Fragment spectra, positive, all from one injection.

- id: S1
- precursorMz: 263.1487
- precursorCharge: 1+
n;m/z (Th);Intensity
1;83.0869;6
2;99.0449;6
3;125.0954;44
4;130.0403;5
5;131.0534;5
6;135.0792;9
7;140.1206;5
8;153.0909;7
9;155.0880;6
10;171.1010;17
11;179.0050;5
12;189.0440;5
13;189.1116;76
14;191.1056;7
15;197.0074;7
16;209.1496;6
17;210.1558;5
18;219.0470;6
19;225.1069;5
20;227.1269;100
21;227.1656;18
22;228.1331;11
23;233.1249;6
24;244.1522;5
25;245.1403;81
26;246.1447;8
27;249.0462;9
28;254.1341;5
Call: Ion C12H23O6+, likely [M+H]+ of C12H22O6; structure open. Likely class: Hydroxy acids and derivatives. RT 2.9 min.
Peak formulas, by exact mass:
- 227.1269: C12H19O4+ (2 H2O lost)
- 191.1056: C12H15O2+ (H8O4 lost)
- 189.1116: C9H17O4+ (C3H6O2 lost)
- 171.1010: C9H15O3+ (C3H8O3 lost)
- 153.0909: C9H13O2+
- 125.0954: C8H13O+
- 99.0449: C5H7O2+

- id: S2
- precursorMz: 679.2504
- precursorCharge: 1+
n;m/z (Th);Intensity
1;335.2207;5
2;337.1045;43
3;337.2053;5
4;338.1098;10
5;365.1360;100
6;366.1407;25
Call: The ion is best explained as C28H44N2O15P+. RT 5.9 min.
Peak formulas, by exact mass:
- 335.2207: C20H31O4+

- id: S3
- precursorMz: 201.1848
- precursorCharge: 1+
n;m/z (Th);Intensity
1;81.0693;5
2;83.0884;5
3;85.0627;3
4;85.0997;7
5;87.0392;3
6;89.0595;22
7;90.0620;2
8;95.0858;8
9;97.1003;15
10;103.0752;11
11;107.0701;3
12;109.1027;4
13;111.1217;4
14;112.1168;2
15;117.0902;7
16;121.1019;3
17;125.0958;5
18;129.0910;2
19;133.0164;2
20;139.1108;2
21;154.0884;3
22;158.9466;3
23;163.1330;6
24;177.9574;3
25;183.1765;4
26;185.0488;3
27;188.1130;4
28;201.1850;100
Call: Ion formula C12H25O2+; adduct and structure open. RT 6.2 min.
Peak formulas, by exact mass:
- 201.1850: precursor
- 139.1108: C9H15O+ (C3H10O lost)
- 129.0910: C7H13O2+ (C5H12 lost)
- 121.1019: C9H13+ (C3H12O2 lost)
- 117.0902: C6H13O2+ (C6H12 lost)
- 103.0752: C5H11O2+ (C7H14 lost)
- 97.1003: C7H13+
- 95.0858: C7H11+
- 81.0693: C6H9+
Ranked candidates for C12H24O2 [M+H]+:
- 0.25 Dodecanoic acid, CCCCCCCCCCCC(=O)O
- 0.12 Methyl undecanoate, CCCCCCCCCCC(=O)OC
- 0.63 none of these

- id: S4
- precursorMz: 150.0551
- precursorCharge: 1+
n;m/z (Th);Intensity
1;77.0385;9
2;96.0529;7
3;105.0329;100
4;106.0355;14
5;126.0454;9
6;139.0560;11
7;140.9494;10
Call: Ion formula C8H8NO2+; adduct and structure open. RT 3.7 min.
Peak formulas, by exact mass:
- 105.0329: C7H5O+ (CH3NO lost)
- 77.0385: C6H5+ (C2H3NO2 lost)

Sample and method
Organism or sample type: Homo sapiens
MS platform: maXis
Preparation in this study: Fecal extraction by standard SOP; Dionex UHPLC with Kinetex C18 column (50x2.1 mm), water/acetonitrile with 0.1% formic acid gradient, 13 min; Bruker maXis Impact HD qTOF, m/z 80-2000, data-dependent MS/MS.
Material: feces
Data set: Danone fermentation study
